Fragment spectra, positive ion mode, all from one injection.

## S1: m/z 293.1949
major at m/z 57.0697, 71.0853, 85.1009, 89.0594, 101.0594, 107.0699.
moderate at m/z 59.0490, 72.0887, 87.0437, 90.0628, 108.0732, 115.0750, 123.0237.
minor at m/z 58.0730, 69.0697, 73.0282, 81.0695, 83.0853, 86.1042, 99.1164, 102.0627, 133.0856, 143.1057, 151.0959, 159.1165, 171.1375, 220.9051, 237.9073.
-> Likely formula C14H28O6 ([M+H]+, ion C14H29O6+). Retention 3.9 min.
Peaks: 57.0697 C4H9+ | 59.0490 C3H7O+ | 71.0853 C5H11+ | 85.1009 C6H13+ | 87.0437 C4H7O2+ | 89.0594 C4H9O2+ | 99.1164 C7H15+ | 101.0594 C5H9O2+ | 107.0699 C4H11O3+ | 115.0750 C6H11O2+ | 171.1375 C10H19O2+

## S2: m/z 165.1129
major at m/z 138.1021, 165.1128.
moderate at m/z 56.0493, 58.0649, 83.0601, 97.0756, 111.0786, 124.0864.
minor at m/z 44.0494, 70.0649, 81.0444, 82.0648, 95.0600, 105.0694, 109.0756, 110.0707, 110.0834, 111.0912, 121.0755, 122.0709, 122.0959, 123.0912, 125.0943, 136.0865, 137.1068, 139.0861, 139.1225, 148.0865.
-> Composition C8H13N4+; not identified further. Retention 4.0 min.
Peaks: 44.0494 C2H6N+ | 56.0493 C3H6N+ | 58.0649 C3H8N+ | 70.0649 C4H8N+ (C4H5N3 lost) | 81.0444 C4H5N2+ (C4H8N2 lost) | 82.0648 C5H8N+ (C3H5N3 lost) | 83.0601 C4H7N2+ (C4H6N2 lost) | 95.0600 C5H7N2+ (C3H6N2 lost) | 97.0756 C5H9N2+ (C3H4N2 lost) | 109.0756 C6H9N2+ (C2H4N2 lost) | 110.0707 C5H8N3+ (C3H5N lost) | 111.0912 C6H11N2+ (C2H2N2 lost) | 121.0755 C7H9N2+ (CH4N2 lost) | 122.0709 C6H8N3+ (C2H5N lost) | 123.0912 C7H11N2+ (CH2N2 lost) | 124.0864 C6H10N3+ (C2H3N lost) | 136.0865 C7H10N3+ (CH3N lost) | 138.1021 C7H12N3+ (HCN lost) | 148.0865 C8H10N3+ (NH3 lost) | 165.1128 C8H13N4+ (precursor)

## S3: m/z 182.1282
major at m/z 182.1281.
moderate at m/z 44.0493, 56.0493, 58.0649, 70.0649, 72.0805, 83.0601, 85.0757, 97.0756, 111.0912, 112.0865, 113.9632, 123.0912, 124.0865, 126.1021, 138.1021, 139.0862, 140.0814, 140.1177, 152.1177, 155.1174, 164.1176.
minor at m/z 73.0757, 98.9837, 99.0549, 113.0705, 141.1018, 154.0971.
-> Composition C9H16N3O+; not identified further. Retention 4.0 min.
Peaks: 44.0493 C2H6N+ | 56.0493 C3H6N+ | 58.0649 C3H8N+ | 70.0649 C4H8N+ | 72.0805 C4H10N+ | 73.0757 C3H9N2+ | 83.0601 C4H7N2+ (C5H9NO lost) | 85.0757 C4H9N2+ (C5H7NO lost) | 97.0756 C5H9N2+ (C4H7NO lost) | 99.0549 C4H7N2O+ (C5H9N lost) | 111.0912 C6H11N2+ (C3H5NO lost) | 112.0865 C5H10N3+ (C4H6O lost) | 113.0705 C5H9N2O+ (C4H7N lost) | 123.0912 C7H11N2+ (C2H5NO lost) | 124.0865 C6H10N3+ (C3H6O lost) | 126.1021 C6H12N3+ (C3H4O lost) | 138.1021 C7H12N3+ (C2H4O lost) | 139.0862 C7H11N2O+ (C2H5N lost) | 140.0814 C6H10N3O+ (C3H6 lost) | 140.1177 C7H14N3+ (C2H2O lost) | 141.1018 C7H13N2O+ (C2H3N lost) | 152.1177 C8H14N3+ (CH2O lost) | 154.0971 C7H12N3O+ (C2H4 lost) | 155.1174 C8H15N2O+ (HCN lost) | 164.1176 C9H14N3+ (H2O lost) | 182.1281 C9H16N3O+ (precursor)

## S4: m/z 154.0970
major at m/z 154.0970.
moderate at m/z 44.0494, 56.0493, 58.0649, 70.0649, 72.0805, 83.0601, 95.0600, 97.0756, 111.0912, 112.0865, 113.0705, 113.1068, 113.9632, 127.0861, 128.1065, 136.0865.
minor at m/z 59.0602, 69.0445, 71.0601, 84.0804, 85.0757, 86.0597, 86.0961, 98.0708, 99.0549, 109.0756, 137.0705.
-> Composition C7H12N3O+; not identified further. Retention 4.0 min.
Peaks: 44.0494 C2H6N+ | 56.0493 C3H6N+ (C4H6N2O lost) | 58.0649 C3H8N+ (C4H4N2O lost) | 59.0602 C2H7N2+ (C5H5NO lost) | 69.0445 C3H5N2+ (C4H7NO lost) | 70.0649 C4H8N+ (C3H4N2O lost) | 71.0601 C3H7N2+ (C4H5NO lost) | 72.0805 C4H10N+ (C3H2N2O lost) | 83.0601 C4H7N2+ (C3H5NO lost) | 84.0804 C5H10N+ (C2H2N2O lost) | 85.0757 C4H9N2+ (C3H3NO lost) | 86.0597 C4H8NO+ (C3H4N2 lost) | 86.0961 C5H12N+ (C2N2O lost) | 95.0600 C5H7N2+ (C2H5NO lost) | 97.0756 C5H9N2+ (C2H3NO lost) | 98.0708 C4H8N3+ (C3H4O lost) | 99.0549 C4H7N2O+ (C3H5N lost) | 109.0756 C6H9N2+ (CH3NO lost) | 111.0912 C6H11N2+ (HNCO lost) | 112.0865 C5H10N3+ (C2H2O lost) | 113.0705 C5H9N2O+ (C2H3N lost) | 127.0861 C6H11N2O+ (HCN lost) | 136.0865 C7H10N3+ (H2O lost) | 137.0705 C7H9N2O+ (NH3 lost) | 154.0970 C7H12N3O+ (precursor)

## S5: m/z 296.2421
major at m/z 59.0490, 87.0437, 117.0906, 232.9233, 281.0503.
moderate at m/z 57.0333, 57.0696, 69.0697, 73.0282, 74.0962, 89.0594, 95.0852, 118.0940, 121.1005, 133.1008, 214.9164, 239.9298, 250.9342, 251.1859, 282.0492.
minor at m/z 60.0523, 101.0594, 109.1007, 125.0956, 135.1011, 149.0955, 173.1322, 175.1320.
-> Likely formula C14H30O5 ([M+NH4]+, ion C14H34NO5+). Retention 3.9 min.
Peaks: 57.0333 C3H5O+ | 57.0696 C4H9+ | 59.0490 C3H7O+ | 69.0697 C5H9+ | 73.0282 C3H5O2+ | 87.0437 C4H7O2+ | 89.0594 C4H9O2+ | 95.0852 C7H11+ | 101.0594 C5H9O2+ | 109.1007 C8H13+ | 117.0906 C6H13O2+ | 121.1005 C9H13+ | 133.1008 C10H13+ | 135.1011 C6H15O3+ | 149.0955 C10H13O+

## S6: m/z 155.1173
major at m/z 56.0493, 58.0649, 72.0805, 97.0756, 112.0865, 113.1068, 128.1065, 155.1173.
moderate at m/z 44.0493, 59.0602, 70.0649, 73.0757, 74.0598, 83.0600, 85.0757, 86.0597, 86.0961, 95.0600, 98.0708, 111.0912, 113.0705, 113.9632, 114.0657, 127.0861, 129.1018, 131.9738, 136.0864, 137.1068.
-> Composition C8H15N2O+; not identified further. Retention 4.0 min.
Peaks: 44.0493 C2H6N+ | 56.0493 C3H6N+ (C5H9NO lost) | 58.0649 C3H8N+ (C5H7NO lost) | 59.0602 C2H7N2+ (C6H8O lost) | 70.0649 C4H8N+ (C4H7NO lost) | 72.0805 C4H10N+ (C4H5NO lost) | 73.0757 C3H9N2+ (C5H6O lost) | 74.0598 C3H8NO+ (C5H7N lost) | 83.0600 C4H7N2+ (C4H8O lost) | 85.0757 C4H9N2+ (C4H6O lost) | 86.0597 C4H8NO+ (C4H7N lost) | 86.0961 C5H12N+ (C3H3NO lost) | 95.0600 C5H7N2+ (C3H8O lost) | 97.0756 C5H9N2+ (C3H6O lost) | 111.0912 C6H11N2+ (C2H4O lost) | 113.0705 C5H9N2O+ (C3H6 lost) | 113.1068 C6H13N2+ (C2H2O lost) | 127.0861 C6H11N2O+ (C2H4 lost) | 128.1065 C7H14NO+ (HCN lost) | 129.1018 C6H13N2O+ (C2H2 lost) | 137.1068 C8H13N2+ (H2O lost) | 155.1173 C8H15N2O+ (precursor)

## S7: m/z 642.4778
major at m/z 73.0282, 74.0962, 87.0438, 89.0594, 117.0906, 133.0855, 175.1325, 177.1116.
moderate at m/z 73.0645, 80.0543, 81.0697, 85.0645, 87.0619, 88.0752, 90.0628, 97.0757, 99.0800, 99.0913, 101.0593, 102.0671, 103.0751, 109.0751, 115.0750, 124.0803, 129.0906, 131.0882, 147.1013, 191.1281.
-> Composition C32H68NO11+; not identified further. Retention 3.9 min.
Peaks: 73.0282 C3H5O2+ | 73.0645 C4H9O+ | 81.0697 C6H9+ | 85.0645 C5H9O+ | 87.0438 C4H7O2+ | 89.0594 C4H9O2+ | 99.0800 C6H11O+ | 101.0593 C5H9O2+ | 103.0751 C5H11O2+ | 115.0750 C6H11O2+ | 117.0906 C6H13O2+ | 129.0906 C7H13O2+ | 133.0855 C6H13O3+ | 147.1013 C7H15O3+ | 175.1325 C9H19O3+ | 177.1116 C8H17O4+

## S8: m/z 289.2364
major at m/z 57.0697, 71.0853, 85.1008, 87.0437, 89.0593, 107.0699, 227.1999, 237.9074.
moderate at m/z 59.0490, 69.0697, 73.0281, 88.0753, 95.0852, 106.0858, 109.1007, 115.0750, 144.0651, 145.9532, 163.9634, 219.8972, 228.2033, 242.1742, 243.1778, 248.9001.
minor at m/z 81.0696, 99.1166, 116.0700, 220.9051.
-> Likely formula C16H32O4 ([M+H]+, ion C16H33O4+). Class: Fatty Acyls. Retention 3.8 min.
Peaks: 57.0697 C4H9+ | 59.0490 C3H7O+ | 69.0697 C5H9+ | 71.0853 C5H11+ | 73.0281 C3H5O2+ | 85.1008 C6H13+ | 87.0437 C4H7O2+ | 95.0852 C7H11+ | 99.1166 C7H15+ | 107.0699 C4H11O3+ | 109.1007 C8H13+ | 115.0750 C6H11O2+ | 227.1999 C14H27O2+ (C2H6O2 lost)

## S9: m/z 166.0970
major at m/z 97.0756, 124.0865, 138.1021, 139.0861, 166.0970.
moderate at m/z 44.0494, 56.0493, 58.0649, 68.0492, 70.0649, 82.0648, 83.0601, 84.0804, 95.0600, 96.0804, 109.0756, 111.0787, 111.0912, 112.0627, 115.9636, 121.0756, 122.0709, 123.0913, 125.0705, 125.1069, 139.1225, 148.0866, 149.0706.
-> Composition C8H12N3O+; not identified further. Retention 4.0 min.
Peaks: 44.0494 C2H6N+ | 56.0493 C3H6N+ | 58.0649 C3H8N+ | 68.0492 C4H6N+ (C4H6N2O lost) | 70.0649 C4H8N+ (C4H4N2O lost) | 82.0648 C5H8N+ (C3H4N2O lost) | 83.0601 C4H7N2+ (C4H5NO lost) | 84.0804 C5H10N+ (C3H2N2O lost) | 95.0600 C5H7N2+ (C3H5NO lost) | 96.0804 C6H10N+ (C2H2N2O lost) | 97.0756 C5H9N2+ (C3H3NO lost) | 109.0756 C6H9N2+ (C2H3NO lost) | 111.0912 C6H11N2+ (C2HNO lost) | 121.0756 C7H9N2+ (CH3NO lost) | 122.0709 C6H8N3+ (C2H4O lost) | 123.0913 C7H11N2+ (HNCO lost) | 124.0865 C6H10N3+ (C2H2O lost) | 125.0705 C6H9N2O+ (C2H3N lost) | 138.1021 C7H12N3+ (CO lost) | 139.0861 C7H11N2O+ (HCN lost) | 148.0866 C8H10N3+ (H2O lost) | 149.0706 C8H9N2O+ (NH3 lost) | 166.0970 C8H12N3O+ (precursor)

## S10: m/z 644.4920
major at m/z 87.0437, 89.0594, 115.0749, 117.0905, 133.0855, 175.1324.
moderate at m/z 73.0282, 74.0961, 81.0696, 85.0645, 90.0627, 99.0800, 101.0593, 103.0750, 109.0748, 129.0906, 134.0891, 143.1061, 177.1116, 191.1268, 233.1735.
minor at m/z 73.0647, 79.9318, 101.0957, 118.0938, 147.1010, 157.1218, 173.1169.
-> Likely formula C32H66O11 ([M+NH4]+, ion C32H70NO11+). Retention 3.9 min.
Peaks: 73.0282 C3H5O2+ | 73.0647 C4H9O+ | 81.0696 C6H9+ | 85.0645 C5H9O+ | 87.0437 C4H7O2+ | 89.0594 C4H9O2+ | 99.0800 C6H11O+ | 101.0593 C5H9O2+ | 101.0957 C6H13O+ | 103.0750 C5H11O2+ | 115.0749 C6H11O2+ | 117.0905 C6H13O2+ | 129.0906 C7H13O2+ | 133.0855 C6H13O3+ | 143.1061 C8H15O2+ | 157.1218 C9H17O2+ | 173.1169 C9H17O3+ | 175.1324 C9H19O3+ | 177.1116 C8H17O4+ | 191.1268 C9H19O4+ | 233.1735 C12H25O4+

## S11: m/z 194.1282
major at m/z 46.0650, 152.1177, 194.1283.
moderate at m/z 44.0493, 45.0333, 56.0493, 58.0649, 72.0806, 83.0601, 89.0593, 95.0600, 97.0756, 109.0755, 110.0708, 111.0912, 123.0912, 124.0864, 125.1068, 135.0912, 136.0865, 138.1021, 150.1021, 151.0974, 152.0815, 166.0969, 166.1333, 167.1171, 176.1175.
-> Tentative composition C10H16N3O+. May be an in-source fragment. Retention 4.0 min.
Peaks: 44.0493 C2H6N+ | 45.0333 C2H5O+ | 46.0650 C2H8N+ | 56.0493 C3H6N+ | 58.0649 C3H8N+ | 72.0806 C4H10N+ | 83.0601 C4H7N2+ | 95.0600 C5H7N2+ (C5H9NO lost) | 97.0756 C5H9N2+ (C5H7NO lost) | 109.0755 C6H9N2+ (C4H7NO lost) | 110.0708 C5H8N3+ (C5H8O lost) | 111.0912 C6H11N2+ (C4H5NO lost) | 123.0912 C7H11N2+ (C3H5NO lost) | 124.0864 C6H10N3+ (C4H6O lost) | 125.1068 C7H13N2+ (C3H3NO lost) | 135.0912 C8H11N2+ (C2H5NO lost) | 136.0865 C7H10N3+ (C3H6O lost) | 138.1021 C7H12N3+ (C3H4O lost) | 150.1021 C8H12N3+ (C2H4O lost) | 152.0815 C7H10N3O+ (C3H6 lost) | 152.1177 C8H14N3+ (C2H2O lost) | 166.0969 C8H12N3O+ (C2H4 lost) | 166.1333 C9H16N3+ (CO lost) | 167.1171 C9H15N2O+ (HCN lost) | 176.1175 C10H14N3+ (H2O lost) | 194.1283 C10H16N3O+ (precursor)

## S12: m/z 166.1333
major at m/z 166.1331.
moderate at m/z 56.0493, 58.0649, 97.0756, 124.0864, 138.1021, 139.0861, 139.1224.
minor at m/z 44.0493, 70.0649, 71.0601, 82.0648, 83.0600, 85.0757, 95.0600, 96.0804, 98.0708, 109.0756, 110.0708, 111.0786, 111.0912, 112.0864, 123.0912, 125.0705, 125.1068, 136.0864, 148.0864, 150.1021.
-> Composition C9H16N3+; not identified further. Retention 4.0 min.
Peaks: 44.0493 C2H6N+ | 56.0493 C3H6N+ | 58.0649 C3H8N+ | 70.0649 C4H8N+ (C5H8N2 lost) | 71.0601 C3H7N2+ (C6H9N lost) | 82.0648 C5H8N+ (C4H8N2 lost) | 83.0600 C4H7N2+ (C5H9N lost) | 85.0757 C4H9N2+ (C5H7N lost) | 95.0600 C5H7N2+ (C4H9N lost) | 96.0804 C6H10N+ (C3H6N2 lost) | 97.0756 C5H9N2+ (C4H7N lost) | 98.0708 C4H8N3+ (C5H8 lost) | 109.0756 C6H9N2+ (C3H7N lost) | 110.0708 C5H8N3+ (C4H8 lost) | 111.0912 C6H11N2+ (C3H5N lost) | 112.0864 C5H10N3+ (C4H6 lost) | 123.0912 C7H11N2+ (C2H5N lost) | 124.0864 C6H10N3+ (C3H6 lost) | 125.1068 C7H13N2+ (C2H3N lost) | 136.0864 C7H10N3+ (C2H6 lost) | 138.1021 C7H12N3+ (C2H4 lost) | 139.1224 C8H15N2+ (HCN lost) | 150.1021 C8H12N3+ (CH4 lost) | 166.1331 C9H16N3+ (precursor)

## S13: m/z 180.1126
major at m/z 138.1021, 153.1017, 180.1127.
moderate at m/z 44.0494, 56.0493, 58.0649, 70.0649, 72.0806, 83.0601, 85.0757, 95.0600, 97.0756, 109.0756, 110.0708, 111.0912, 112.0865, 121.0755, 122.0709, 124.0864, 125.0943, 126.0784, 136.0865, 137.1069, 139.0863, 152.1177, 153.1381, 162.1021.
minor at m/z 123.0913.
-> Tentative composition C9H14N3O+. May be an in-source fragment. Retention 4.0 min.
Peaks: 44.0494 C2H6N+ | 56.0493 C3H6N+ | 58.0649 C3H8N+ | 70.0649 C4H8N+ | 72.0806 C4H10N+ | 83.0601 C4H7N2+ (C5H7NO lost) | 85.0757 C4H9N2+ (C5H5NO lost) | 95.0600 C5H7N2+ (C4H7NO lost) | 97.0756 C5H9N2+ (C4H5NO lost) | 109.0756 C6H9N2+ (C3H5NO lost) | 110.0708 C5H8N3+ (C4H6O lost) | 111.0912 C6H11N2+ (C3H3NO lost) | 112.0865 C5H10N3+ (C4H4O lost) | 121.0755 C7H9N2+ (C2H5NO lost) | 122.0709 C6H8N3+ (C3H6O lost) | 123.0913 C7H11N2+ (C2H3NO lost) | 124.0864 C6H10N3+ (C3H4O lost) | 136.0865 C7H10N3+ (C2H4O lost) | 137.1069 C8H13N2+ (HNCO lost) | 138.1021 C7H12N3+ (C2H2O lost) | 139.0863 C7H11N2O+ (C2H3N lost) | 152.1177 C8H14N3+ (CO lost) | 153.1017 C8H13N2O+ (HCN lost) | 162.1021 C9H12N3+ (H2O lost) | 180.1127 C9H14N3O+ (precursor)

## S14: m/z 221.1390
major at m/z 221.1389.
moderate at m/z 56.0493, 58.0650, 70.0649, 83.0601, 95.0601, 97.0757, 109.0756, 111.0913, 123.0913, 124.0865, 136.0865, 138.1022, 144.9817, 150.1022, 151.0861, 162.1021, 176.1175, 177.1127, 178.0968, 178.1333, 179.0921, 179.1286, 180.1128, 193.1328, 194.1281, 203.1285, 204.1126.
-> Tentative composition C11H17N4O+. Retention 4.0 min.
Peaks: 56.0493 C3H6N+ | 58.0650 C3H8N+ | 70.0649 C4H8N+ | 83.0601 C4H7N2+ | 95.0601 C5H7N2+ | 97.0757 C5H9N2+ | 109.0756 C6H9N2+ | 111.0913 C6H11N2+ | 123.0913 C7H11N2+ (C4H6N2O lost) | 124.0865 C6H10N3+ (C5H7NO lost) | 136.0865 C7H10N3+ (C4H7NO lost) | 138.1022 C7H12N3+ (C4H5NO lost) | 150.1022 C8H12N3+ (C3H5NO lost) | 151.0861 C8H11N2O+ (C3H6N2 lost) | 162.1021 C9H12N3+ (C2H5NO lost) | 176.1175 C10H14N3+ (CH3NO lost) | 178.0968 C9H12N3O+ (C2H5N lost) | 178.1333 C10H16N3+ (HNCO lost) | 179.0921 C8H11N4O+ (C3H6 lost) | 179.1286 C9H15N4+ (C2H2O lost) | 180.1128 C9H14N3O+ (C2H3N lost) | 194.1281 C10H16N3O+ (HCN lost) | 203.1285 C11H15N4+ (H2O lost) | 204.1126 C11H14N3O+ (NH3 lost) | 221.1389 C11H17N4O+ (precursor)

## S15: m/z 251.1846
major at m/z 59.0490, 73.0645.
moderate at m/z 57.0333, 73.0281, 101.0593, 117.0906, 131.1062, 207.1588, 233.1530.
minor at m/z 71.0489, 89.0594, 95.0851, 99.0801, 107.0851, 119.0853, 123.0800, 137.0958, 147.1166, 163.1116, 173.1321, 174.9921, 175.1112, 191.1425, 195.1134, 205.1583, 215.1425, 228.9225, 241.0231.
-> Likely formula C12H26O5 ([M+H]+, ion C12H27O5+). Retention 3.9 min.
Peaks: 57.0333 C3H5O+ | 59.0490 C3H7O+ | 73.0281 C3H5O2+ | 73.0645 C4H9O+ | 101.0593 C5H9O2+ | 117.0906 C6H13O2+ | 123.0800 C8H11O+ | 131.1062 C7H15O2+ | 207.1588 C10H23O4+ (C2H4O lost)

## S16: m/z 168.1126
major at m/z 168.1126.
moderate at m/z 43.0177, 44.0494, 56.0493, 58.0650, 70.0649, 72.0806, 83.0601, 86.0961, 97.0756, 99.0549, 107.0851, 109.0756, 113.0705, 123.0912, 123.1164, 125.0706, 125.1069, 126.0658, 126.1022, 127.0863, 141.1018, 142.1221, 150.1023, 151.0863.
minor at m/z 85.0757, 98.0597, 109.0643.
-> Composition C8H14N3O+; not identified further. Retention 4.0 min.
Peaks: 43.0177 C2H3O+ | 44.0494 C2H6N+ | 56.0493 C3H6N+ | 58.0650 C3H8N+ | 70.0649 C4H8N+ (C4H6N2O lost) | 72.0806 C4H10N+ (C4H4N2O lost) | 83.0601 C4H7N2+ (C4H7NO lost) | 85.0757 C4H9N2+ (C4H5NO lost) | 86.0961 C5H12N+ (C3H2N2O lost) | 97.0756 C5H9N2+ (C3H5NO lost) | 98.0597 C5H8NO+ (C3H6N2 lost) | 99.0549 C4H7N2O+ (C4H7N lost) | 109.0643 C7H9O+ (CH5N3 lost) | 109.0756 C6H9N2+ (C2H5NO lost) | 113.0705 C5H9N2O+ (C3H5N lost) | 123.0912 C7H11N2+ (CH3NO lost) | 125.0706 C6H9N2O+ (C2H5N lost) | 125.1069 C7H13N2+ (HNCO lost) | 126.0658 C5H8N3O+ (C3H6 lost) | 126.1022 C6H12N3+ (C2H2O lost) | 127.0863 C6H11N2O+ (C2H3N lost) | 141.1018 C7H13N2O+ (HCN lost) | 150.1023 C8H12N3+ (H2O lost) | 151.0863 C8H11N2O+ (NH3 lost) | 168.1126 C8H14N3O+ (precursor)

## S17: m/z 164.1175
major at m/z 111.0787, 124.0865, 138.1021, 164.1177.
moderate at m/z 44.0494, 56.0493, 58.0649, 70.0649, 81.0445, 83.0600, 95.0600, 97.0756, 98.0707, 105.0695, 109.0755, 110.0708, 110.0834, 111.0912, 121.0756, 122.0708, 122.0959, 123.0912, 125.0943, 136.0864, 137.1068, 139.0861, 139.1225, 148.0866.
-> Tentative composition C9H14N3+. Retention 4.0 min.
Peaks: 44.0494 C2H6N+ | 56.0493 C3H6N+ | 58.0649 C3H8N+ | 70.0649 C4H8N+ (C5H6N2 lost) | 81.0445 C4H5N2+ (C5H9N lost) | 83.0600 C4H7N2+ (C5H7N lost) | 95.0600 C5H7N2+ (C4H7N lost) | 97.0756 C5H9N2+ (C4H5N lost) | 98.0707 C4H8N3+ (C5H6 lost) | 105.0695 C8H9+ (CH5N3 lost) | 109.0755 C6H9N2+ (C3H5N lost) | 110.0708 C5H8N3+ (C4H6 lost) | 111.0912 C6H11N2+ (C3H3N lost) | 121.0756 C7H9N2+ (C2H5N lost) | 122.0708 C6H8N3+ (C3H6 lost) | 122.0959 C8H12N+ (CH2N2 lost) | 123.0912 C7H11N2+ (C2H3N lost) | 124.0865 C6H10N3+ (C3H4 lost) | 136.0864 C7H10N3+ (C2H4 lost) | 137.1068 C8H13N2+ (HCN lost) | 138.1021 C7H12N3+ (C2H2 lost) | 148.0866 C8H10N3+ (CH4 lost) | 164.1177 C9H14N3+ (precursor)

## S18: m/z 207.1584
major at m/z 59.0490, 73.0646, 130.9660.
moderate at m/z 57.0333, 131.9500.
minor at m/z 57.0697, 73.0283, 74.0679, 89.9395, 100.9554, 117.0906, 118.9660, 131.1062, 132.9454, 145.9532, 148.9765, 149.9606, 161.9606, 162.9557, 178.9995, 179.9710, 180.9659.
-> Likely formula C10H22O4 ([M+H]+, ion C10H23O4+). Retention 3.9 min.
Possible structures for C10H22O4 [M+H]+ (probability): COCC(C)OCC(C)OCC(C)O: 0.37 | 2-[2-(2-methoxypropoxy)propoxy]propan-1-ol, COC(C)COC(C)COC(C)CO: 0.07 | 1-[2-(2-methoxypropoxy)propoxy]propan-2-ol, COC(C)COC(C)COCC(C)O: 0.05 | not listed: 0.51
Peaks: 57.0333 C3H5O+ | 59.0490 C3H7O+ | 73.0646 C4H9O+

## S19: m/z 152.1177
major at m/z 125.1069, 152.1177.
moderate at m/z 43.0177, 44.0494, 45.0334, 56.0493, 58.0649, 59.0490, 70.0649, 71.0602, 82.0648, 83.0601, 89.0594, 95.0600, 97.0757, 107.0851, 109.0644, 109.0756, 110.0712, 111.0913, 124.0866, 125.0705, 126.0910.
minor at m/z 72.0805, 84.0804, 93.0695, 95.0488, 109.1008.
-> Composition C8H14N3+; not identified further. Retention 4.0 min.
Peaks: 44.0494 C2H6N+ | 56.0493 C3H6N+ (C5H8N2 lost) | 58.0649 C3H8N+ (C5H6N2 lost) | 70.0649 C4H8N+ (C4H6N2 lost) | 71.0602 C3H7N2+ (C5H7N lost) | 72.0805 C4H10N+ (C4H4N2 lost) | 82.0648 C5H8N+ (C3H6N2 lost) | 83.0601 C4H7N2+ (C4H7N lost) | 84.0804 C5H10N+ (C3H4N2 lost) | 93.0695 C7H9+ (CH5N3 lost) | 95.0600 C5H7N2+ (C3H7N lost) | 97.0757 C5H9N2+ (C3H5N lost) | 109.0756 C6H9N2+ (C2H5N lost) | 110.0712 C5H8N3+ (C3H6 lost) | 111.0913 C6H11N2+ (C2H3N lost) | 124.0866 C6H10N3+ (C2H4 lost) | 125.1069 C7H13N2+ (HCN lost) | 152.1177 C8H14N3+ (precursor)

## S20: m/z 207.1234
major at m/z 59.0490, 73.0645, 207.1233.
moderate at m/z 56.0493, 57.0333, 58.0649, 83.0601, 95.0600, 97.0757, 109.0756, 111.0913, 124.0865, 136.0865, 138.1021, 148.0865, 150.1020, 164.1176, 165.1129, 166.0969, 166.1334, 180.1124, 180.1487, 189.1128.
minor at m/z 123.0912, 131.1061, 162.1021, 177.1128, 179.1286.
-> Tentative composition C10H15N4O+. Retention 4.0 min.
Peaks: 56.0493 C3H6N+ | 57.0333 C3H5O+ | 58.0649 C3H8N+ | 59.0490 C3H7O+ | 73.0645 C4H9O+ | 83.0601 C4H7N2+ | 95.0600 C5H7N2+ | 97.0757 C5H9N2+ | 109.0756 C6H9N2+ (C4H6N2O lost) | 111.0913 C6H11N2+ (C4H4N2O lost) | 123.0912 C7H11N2+ (C3H4N2O lost) | 124.0865 C6H10N3+ (C4H5NO lost) | 136.0865 C7H10N3+ (C3H5NO lost) | 138.1021 C7H12N3+ (C3H3NO lost) | 148.0865 C8H10N3+ (C2H5NO lost) | 150.1020 C8H12N3+ (C2H3NO lost) | 162.1021 C9H12N3+ (CH3NO lost) | 164.1176 C9H14N3+ (HNCO lost) | 165.1129 C8H13N4+ (C2H2O lost) | 166.0969 C8H12N3O+ (C2H3N lost) | 179.1286 C9H15N4+ (CO lost) | 180.1124 C9H14N3O+ (HCN lost) | 189.1128 C10H13N4+ (H2O lost) | 207.1233 C10H15N4O+ (precursor)

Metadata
Organism or sample type: Archangium primigenium
Instrument: Orbitrap Fusion
Method: Orbitrap Fusion
Study: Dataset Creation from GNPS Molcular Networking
